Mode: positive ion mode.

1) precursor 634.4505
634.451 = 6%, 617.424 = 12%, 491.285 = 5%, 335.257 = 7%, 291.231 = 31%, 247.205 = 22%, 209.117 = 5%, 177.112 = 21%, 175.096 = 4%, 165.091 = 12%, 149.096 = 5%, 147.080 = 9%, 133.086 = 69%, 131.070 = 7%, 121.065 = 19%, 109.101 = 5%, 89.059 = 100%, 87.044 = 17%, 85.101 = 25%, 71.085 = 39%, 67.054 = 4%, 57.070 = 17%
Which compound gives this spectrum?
Level 2: Nonoxynol-9 | C33H60O10 | [M+NH4]+ | C(COCCOc1ccc(CCCCCCCCC)cc1)OCCOCCOCCOCCOCCOCCOCCO No standard was run, so an isomer is possible. Eluted at 7.1 min.
Annotated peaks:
57.070 = C4H9+ (piece *CCCC)
71.085 = C5H11+ (piece *CCCCC)
85.101 = C6H13+ (piece *CCCCCC)
87.044 = C4H7O2+
89.059 = C4H9O2+ (piece *CCOCCO)
121.065 = C8H9O+
131.070 = C6H11O3+
133.086 = C6H13O3+ (piece *CCOCCOCCO)
147.080 = C10H11O+
149.096 = C10H13O+
165.091 = C10H13O2+
175.096 = C8H15O4+
177.112 = C8H17O4+ (piece *CCOCCOCCOCCO)
209.117 = C12H17O3+
247.205 = C17H27O+ (piece *CCOc1ccc(CCCCCCCCC)cc1)
291.231 = C19H31O2+ (piece *CCOCCOc1ccc(CCCCCCCCC)cc1)
335.257 = C21H35O3+ (piece *CCOCCOCCOc1ccc(CCCCCCCCC)cc1)
491.285 = C24H43O10+ (piece *c1ccc(OCCOCCOCCOCCOCCOCCOCCOCCOCCO)cc1)
617.424 = C33H61O10+
634.451 = C33H64NO10+ (precursor)

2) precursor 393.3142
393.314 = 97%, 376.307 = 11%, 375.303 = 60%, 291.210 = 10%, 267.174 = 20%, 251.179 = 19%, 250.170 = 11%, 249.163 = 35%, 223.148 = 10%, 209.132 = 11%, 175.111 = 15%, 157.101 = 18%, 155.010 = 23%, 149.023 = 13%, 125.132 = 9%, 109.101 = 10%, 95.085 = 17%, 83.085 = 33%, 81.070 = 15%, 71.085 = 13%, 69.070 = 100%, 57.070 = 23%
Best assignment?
Composition C28H41O+; not identified further. Eluted at 7.1 min.
Annotated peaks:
57.070 = C4H9+
69.070 = C5H9+
71.085 = C5H11+
81.070 = C6H9+
83.085 = C6H11+
95.085 = C7H11+
109.101 = C8H13+
125.132 = C9H17+
157.101 = C12H13+
175.111 = C12H15O+
209.132 = C16H17+
223.148 = C17H19+
249.163 = C19H21+
251.179 = C19H23+
267.174 = C19H23O+
291.210 = C22H27+
375.303 = C28H39+
393.314 = C28H41O+ (precursor)

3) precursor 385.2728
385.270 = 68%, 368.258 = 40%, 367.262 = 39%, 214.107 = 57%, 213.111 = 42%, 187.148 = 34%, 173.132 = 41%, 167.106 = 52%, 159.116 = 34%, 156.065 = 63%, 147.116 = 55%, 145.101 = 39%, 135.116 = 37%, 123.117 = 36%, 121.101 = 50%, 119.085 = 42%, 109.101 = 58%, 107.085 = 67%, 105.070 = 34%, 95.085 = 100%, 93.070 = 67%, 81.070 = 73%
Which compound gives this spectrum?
Unknown. Eluted at 7.0 min.

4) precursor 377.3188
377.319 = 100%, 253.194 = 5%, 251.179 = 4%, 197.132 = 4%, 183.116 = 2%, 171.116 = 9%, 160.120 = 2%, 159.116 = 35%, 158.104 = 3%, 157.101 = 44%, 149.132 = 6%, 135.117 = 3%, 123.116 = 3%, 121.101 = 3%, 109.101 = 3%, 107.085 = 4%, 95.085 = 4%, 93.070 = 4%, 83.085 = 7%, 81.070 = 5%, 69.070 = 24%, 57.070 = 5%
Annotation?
Composition C28H41+; not identified further. Eluted at 6.8 min.
Candidates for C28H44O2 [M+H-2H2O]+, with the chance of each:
CC1=C(C=CC2=CCCC3(C)C2CCC3C(C)C=CC(C)C(C)C)CC(O)CC1O (0.06)
CC(C)C(C)C=CC(C)C1CCC2C3=C(CCC21C)C1(C)CCC(O)CC1(O)C=C3 (in silico) (0.05)
something else (0.89)
Annotated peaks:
57.070 = C4H9+
69.070 = C5H9+
81.070 = C6H9+
83.085 = C6H11+
93.070 = C7H9+
95.085 = C7H11+
107.085 = C8H11+
109.101 = C8H13+
123.116 = C9H15+
135.117 = C10H15+
149.132 = C11H17+
157.101 = C12H13+
159.116 = C12H15+
171.116 = C13H15+
183.116 = C14H15+
197.132 = C15H17+
251.179 = C19H23+
253.194 = C19H25+
377.319 = C28H41+ (precursor)

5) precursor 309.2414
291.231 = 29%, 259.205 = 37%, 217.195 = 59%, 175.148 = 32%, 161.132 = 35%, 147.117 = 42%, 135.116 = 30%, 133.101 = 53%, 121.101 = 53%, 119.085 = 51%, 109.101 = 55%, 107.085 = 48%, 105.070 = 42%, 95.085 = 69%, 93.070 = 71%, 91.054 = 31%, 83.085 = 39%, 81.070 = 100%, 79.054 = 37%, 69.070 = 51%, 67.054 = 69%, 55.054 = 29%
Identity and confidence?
Composition C19H33O3+; not identified further. Eluted at 7.0 min.
Annotated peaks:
55.054 = C4H7+
67.054 = C5H7+
69.070 = C5H9+
79.054 = C6H7+
81.070 = C6H9+
83.085 = C6H11+
91.054 = C7H7+
93.070 = C7H9+
95.085 = C7H11+
105.070 = C8H9+
107.085 = C8H11+
109.101 = C8H13+
119.085 = C9H11+
133.101 = C10H13+
135.116 = C10H15+
147.117 = C11H15+
161.132 = C12H17+
175.148 = C13H19+
217.195 = C16H25+
259.205 = C18H27O+
291.231 = C19H31O2+

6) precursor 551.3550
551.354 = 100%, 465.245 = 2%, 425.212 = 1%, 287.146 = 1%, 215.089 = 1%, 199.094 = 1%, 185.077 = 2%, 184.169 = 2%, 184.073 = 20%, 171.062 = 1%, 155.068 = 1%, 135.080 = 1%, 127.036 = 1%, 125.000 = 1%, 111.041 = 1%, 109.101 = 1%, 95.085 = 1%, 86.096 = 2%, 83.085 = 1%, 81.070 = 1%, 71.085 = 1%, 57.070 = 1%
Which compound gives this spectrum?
No annotation. Eluted at 7.1 min.

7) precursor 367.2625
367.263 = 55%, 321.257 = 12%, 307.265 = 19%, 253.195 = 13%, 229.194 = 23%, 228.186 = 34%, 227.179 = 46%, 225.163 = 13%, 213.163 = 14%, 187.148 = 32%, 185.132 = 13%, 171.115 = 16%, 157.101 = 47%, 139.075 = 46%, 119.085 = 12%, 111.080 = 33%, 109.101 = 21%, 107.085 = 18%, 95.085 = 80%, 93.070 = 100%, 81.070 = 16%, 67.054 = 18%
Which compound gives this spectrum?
Composition C25H35O2+; not identified further. Eluted at 7.0 min.
Annotated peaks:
67.054 = C5H7+
81.070 = C6H9+
93.070 = C7H9+
95.085 = C7H11+
107.085 = C8H11+
109.101 = C8H13+
111.080 = C7H11O+
119.085 = C9H11+
139.075 = C8H11O2+
157.101 = C12H13+
185.132 = C14H17+
187.148 = C14H19+
213.163 = C16H21+
225.163 = C17H21+
227.179 = C17H23+
228.186 = C17H24+•
229.194 = C17H25+
253.195 = C19H25+
321.257 = C24H33+
367.263 = C25H35O2+ (precursor)

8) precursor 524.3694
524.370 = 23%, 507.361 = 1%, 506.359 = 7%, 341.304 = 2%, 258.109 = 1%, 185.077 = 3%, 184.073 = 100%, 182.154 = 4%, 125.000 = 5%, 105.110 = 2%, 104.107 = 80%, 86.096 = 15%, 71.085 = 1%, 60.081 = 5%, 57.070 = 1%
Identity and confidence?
Level 3: LPC 18:0 | C26H54NO7P | [M+H]+. Eluted at 7.1 min.
Annotated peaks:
60.081 = C3H10N+
86.096 = C5H12N+
104.107 = C5H14NO+
125.000 = C2H6O4P+
182.154 = C11H20NO+
184.073 = C5H15NO4P+
506.359 = C26H53NO6P+
524.370 = C26H55NO7P+ (precursor)

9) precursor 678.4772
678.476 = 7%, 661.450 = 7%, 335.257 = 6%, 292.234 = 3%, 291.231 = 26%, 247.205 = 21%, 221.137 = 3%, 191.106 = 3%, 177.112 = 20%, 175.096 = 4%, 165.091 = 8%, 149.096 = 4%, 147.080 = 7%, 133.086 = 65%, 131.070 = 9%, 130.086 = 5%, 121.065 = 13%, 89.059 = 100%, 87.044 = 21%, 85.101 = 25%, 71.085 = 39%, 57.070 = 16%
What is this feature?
Composition C35H68NO11+; not identified further. Eluted at 7.0 min.
Annotated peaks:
57.070 = C4H9+
71.085 = C5H11+
85.101 = C6H13+
87.044 = C4H7O2+
89.059 = C4H9O2+
121.065 = C8H9O+
131.070 = C6H11O3+
133.086 = C6H13O3+
147.080 = C10H11O+
149.096 = C10H13O+
165.091 = C10H13O2+
175.096 = C8H15O4+
177.112 = C8H17O4+
247.205 = C17H27O+
291.231 = C19H31O2+
335.257 = C21H35O3+
661.450 = C35H65O11+
678.476 = C35H68NO11+ (precursor)

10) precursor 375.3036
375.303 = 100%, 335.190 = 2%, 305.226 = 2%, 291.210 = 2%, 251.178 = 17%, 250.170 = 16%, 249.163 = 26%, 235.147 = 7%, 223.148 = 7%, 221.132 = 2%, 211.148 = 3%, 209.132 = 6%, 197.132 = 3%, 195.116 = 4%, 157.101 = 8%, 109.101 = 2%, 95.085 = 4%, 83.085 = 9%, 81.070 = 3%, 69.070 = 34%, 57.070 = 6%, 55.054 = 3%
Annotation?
Composition C28H39+; not identified further. Eluted at 7.1 min.
Annotated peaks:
55.054 = C4H7+
57.070 = C4H9+
69.070 = C5H9+
81.070 = C6H9+
83.085 = C6H11+
95.085 = C7H11+
109.101 = C8H13+
157.101 = C12H13+
195.116 = C15H15+
197.132 = C15H17+
209.132 = C16H17+
211.148 = C16H19+
221.132 = C17H17+
223.148 = C17H19+
235.147 = C18H19+
249.163 = C19H21+
250.170 = C19H22+•
251.178 = C19H23+
291.210 = C22H27+
305.226 = C23H29+
375.303 = C28H39+ (precursor)

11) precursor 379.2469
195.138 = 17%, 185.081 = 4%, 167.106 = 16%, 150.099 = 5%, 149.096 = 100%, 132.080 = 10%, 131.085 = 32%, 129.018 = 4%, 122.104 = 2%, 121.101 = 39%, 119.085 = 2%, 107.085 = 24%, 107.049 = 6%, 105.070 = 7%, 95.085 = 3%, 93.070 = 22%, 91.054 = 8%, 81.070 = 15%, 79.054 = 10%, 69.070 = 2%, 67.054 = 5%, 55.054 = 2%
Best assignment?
Composition C22H35O5+; not identified further. Eluted at 7.0 min.
Annotated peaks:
67.054 = C5H7+
79.054 = C6H7+
81.070 = C6H9+
91.054 = C7H7+
93.070 = C7H9+
105.070 = C8H9+
107.049 = C7H7O+
107.085 = C8H11+
129.018 = C5H5O4+
131.085 = C10H11+
149.096 = C10H13O+
167.106 = C10H15O2+
195.138 = C12H19O2+

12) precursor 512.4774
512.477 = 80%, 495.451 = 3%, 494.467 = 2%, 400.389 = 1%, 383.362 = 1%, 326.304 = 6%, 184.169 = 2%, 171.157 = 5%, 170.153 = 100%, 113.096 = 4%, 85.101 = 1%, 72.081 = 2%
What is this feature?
Tentative composition C30H62N3O3+. Eluted at 7.1 min.
Annotated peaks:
113.096 = C7H13O+
170.153 = C10H20NO+
326.304 = C20H40NO2+
512.477 = C30H62N3O3+ (precursor)

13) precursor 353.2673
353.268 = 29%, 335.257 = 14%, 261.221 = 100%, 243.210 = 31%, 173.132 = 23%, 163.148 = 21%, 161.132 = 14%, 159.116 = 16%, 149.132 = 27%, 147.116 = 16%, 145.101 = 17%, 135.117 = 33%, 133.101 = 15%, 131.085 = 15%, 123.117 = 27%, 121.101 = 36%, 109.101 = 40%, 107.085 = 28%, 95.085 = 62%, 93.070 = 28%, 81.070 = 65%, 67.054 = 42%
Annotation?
[M+H]+ of MG 18:3, C21H36O4. Eluted at 7.1 min.
Annotated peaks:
67.054 = C5H7+
81.070 = C6H9+
93.070 = C7H9+
95.085 = C7H11+
107.085 = C8H11+
109.101 = C8H13+
123.117 = C9H15+
131.085 = C10H11+
133.101 = C10H13+
135.117 = C10H15+
145.101 = C11H13+
147.116 = C11H15+
149.132 = C11H17+
159.116 = C12H15+
161.132 = C12H17+
163.148 = C12H19+
173.132 = C13H17+
243.210 = C18H27+
261.221 = C18H29O+
335.257 = C21H35O3+
353.268 = C21H37O4+ (precursor)

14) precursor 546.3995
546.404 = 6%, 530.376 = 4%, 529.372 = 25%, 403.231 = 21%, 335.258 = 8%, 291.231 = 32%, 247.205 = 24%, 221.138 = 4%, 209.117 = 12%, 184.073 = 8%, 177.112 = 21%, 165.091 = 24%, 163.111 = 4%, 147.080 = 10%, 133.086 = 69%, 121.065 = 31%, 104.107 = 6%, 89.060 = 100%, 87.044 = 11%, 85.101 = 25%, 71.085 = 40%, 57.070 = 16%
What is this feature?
Composition C29H56NO8+; not identified further. Class: Benzene and substituted derivatives. Eluted at 7.1 min.
Annotated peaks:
57.070 = C4H9+
71.085 = C5H11+
85.101 = C6H13+
87.044 = C4H7O2+
121.065 = C8H9O+
147.080 = C10H11O+
165.091 = C10H13O2+
209.117 = C12H17O3+
247.205 = C17H27O+
291.231 = C19H31O2+
403.231 = C20H35O8+
529.372 = C29H53O8+
546.404 = C29H56NO8+ (precursor)

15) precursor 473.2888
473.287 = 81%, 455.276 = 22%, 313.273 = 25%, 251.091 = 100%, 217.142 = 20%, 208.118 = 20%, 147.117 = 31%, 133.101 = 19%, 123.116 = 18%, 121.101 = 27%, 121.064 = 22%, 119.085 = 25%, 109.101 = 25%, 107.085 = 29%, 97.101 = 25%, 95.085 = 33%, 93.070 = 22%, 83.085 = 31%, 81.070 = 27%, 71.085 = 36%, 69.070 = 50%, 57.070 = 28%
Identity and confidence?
Level 4: C28H41O6+. Eluted at 6.9 min.
Annotated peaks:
57.070 = C4H9+
69.070 = C5H9+
71.085 = C5H11+
81.070 = C6H9+
83.085 = C6H11+
93.070 = C7H9+
95.085 = C7H11+
97.101 = C7H13+
107.085 = C8H11+
109.101 = C8H13+
119.085 = C9H11+
121.064 = C8H9O+
123.116 = C9H15+
133.101 = C10H13+
147.117 = C11H15+
217.142 = C11H21O4+
251.091 = C13H15O5+
473.287 = C28H41O6+ (precursor)

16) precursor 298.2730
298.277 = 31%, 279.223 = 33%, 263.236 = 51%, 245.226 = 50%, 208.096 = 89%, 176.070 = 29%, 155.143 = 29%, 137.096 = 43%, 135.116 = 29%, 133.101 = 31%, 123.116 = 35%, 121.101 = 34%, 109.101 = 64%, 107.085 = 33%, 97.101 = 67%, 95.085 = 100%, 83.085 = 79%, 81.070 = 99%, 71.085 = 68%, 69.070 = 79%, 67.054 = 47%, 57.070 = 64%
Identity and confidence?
Composition C18H36NO2+; not identified further. Eluted at 6.9 min.
Annotated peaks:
57.070 = C4H9+
67.054 = C5H7+
69.070 = C5H9+
71.085 = C5H11+
81.070 = C6H9+
83.085 = C6H11+
95.085 = C7H11+
97.101 = C7H13+
107.085 = C8H11+
109.101 = C8H13+
123.116 = C9H15+
133.101 = C10H13+
135.116 = C10H15+
137.096 = C9H13O+
155.143 = C10H19O+
245.226 = C18H29+
263.236 = C18H31O+
298.277 = C18H36NO2+ (precursor)

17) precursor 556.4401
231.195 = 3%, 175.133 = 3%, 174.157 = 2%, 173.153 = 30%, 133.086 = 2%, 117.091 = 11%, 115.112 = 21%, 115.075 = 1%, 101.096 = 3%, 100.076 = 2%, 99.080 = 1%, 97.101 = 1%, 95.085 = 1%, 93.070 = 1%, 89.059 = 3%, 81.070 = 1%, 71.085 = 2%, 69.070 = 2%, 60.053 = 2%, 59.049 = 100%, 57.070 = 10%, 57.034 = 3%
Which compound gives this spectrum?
Likely formula C28H58O9 ([M+NH4]+, ion C28H62NO9+). Eluted at 7.0 min.
Candidates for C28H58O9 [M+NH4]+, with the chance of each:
CCCCOCC(C)OCC(C)OCC(C)OCC(C)OCC(C)OCC(C)OCC(C)OCC(C)O (0.49)
CCCCOC(C)COC(C)COC(C)COC(C)COC(C)COC(C)COC(C)COC(C)CO (0.08)
something else (0.43)
Annotated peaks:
57.070 = C4H9+
59.049 = C3H7O+
115.112 = C7H15O+
117.091 = C6H13O2+
173.153 = C10H21O2+

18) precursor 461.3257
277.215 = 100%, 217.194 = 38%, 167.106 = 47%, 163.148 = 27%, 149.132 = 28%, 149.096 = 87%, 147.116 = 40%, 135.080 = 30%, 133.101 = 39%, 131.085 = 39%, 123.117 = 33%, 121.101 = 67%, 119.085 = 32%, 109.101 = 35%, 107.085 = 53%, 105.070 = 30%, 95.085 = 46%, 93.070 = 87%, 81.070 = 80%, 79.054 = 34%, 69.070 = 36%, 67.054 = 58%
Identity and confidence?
Tentative composition C28H45O5+. Another ion of the same compound would help confirm this. Eluted at 6.8 min.
Annotated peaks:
67.054 = C5H7+
69.070 = C5H9+
79.054 = C6H7+
81.070 = C6H9+
93.070 = C7H9+
95.085 = C7H11+
105.070 = C8H9+
107.085 = C8H11+
109.101 = C8H13+
119.085 = C9H11+
123.117 = C9H15+
131.085 = C10H11+
133.101 = C10H13+
135.080 = C9H11O+
147.116 = C11H15+
149.096 = C10H13O+
149.132 = C11H17+
163.148 = C12H19+
167.106 = C10H15O2+
217.194 = C16H25+
277.215 = C18H29O2+

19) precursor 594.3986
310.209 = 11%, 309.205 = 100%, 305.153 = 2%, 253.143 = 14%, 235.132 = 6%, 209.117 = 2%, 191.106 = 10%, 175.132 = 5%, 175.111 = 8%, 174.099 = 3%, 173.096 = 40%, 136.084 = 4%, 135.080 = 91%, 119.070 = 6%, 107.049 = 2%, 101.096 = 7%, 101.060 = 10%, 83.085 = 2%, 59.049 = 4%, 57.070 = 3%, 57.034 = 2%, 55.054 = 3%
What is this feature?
Likely formula C33H52O8 ([M+NH4]+, ion C33H56NO8+). Eluted at 7.1 min.
Candidates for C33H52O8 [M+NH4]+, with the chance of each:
CCCCOCCOCC(O)COc1ccc(C(C)(C)c2ccc(OCC(O)COCCOCCCC)cc2)cc1 (in silico) (0.21)
something else (0.79)
Annotated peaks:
101.060 = C5H9O2+
101.096 = C6H13O+
119.070 = C5H11O3+
135.080 = C9H11O+
173.096 = C12H13O+
175.111 = C12H15O+
175.132 = C9H19O3+
191.106 = C12H15O2+
235.132 = C14H19O3+
253.143 = C14H21O4+
309.205 = C18H29O4+

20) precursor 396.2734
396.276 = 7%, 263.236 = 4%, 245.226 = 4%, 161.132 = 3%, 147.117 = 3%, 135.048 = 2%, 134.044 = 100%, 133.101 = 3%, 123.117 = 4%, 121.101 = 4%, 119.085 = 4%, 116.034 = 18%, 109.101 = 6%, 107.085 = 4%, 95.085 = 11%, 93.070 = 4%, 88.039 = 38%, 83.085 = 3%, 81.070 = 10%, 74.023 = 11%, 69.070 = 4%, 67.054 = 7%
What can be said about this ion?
Likely formula C22H37NO5 ([M+H]+, ion C22H38NO5+). Eluted at 6.9 min.
Annotated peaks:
67.054 = C5H7+
69.070 = C5H9+
74.023 = C2H4NO2+
81.070 = C6H9+
88.039 = C3H6NO2+
95.085 = C7H11+
109.101 = C8H13+
116.034 = C4H6NO3+
134.044 = C4H8NO4+
396.276 = C22H38NO5+ (precursor)

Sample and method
Species: Alternaria
Instrument: Q Exactive
Study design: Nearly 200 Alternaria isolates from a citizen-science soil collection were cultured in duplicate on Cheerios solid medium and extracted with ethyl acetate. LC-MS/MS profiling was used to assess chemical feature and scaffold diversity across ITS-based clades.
Sample metadata: extract: ethyl acetate; time: 3 weeks; material: fungal culture extract; method: C18 reverse phase, positive ESI, Q Exactive
Dataset: Chemical and Genetic Fungal Diversity
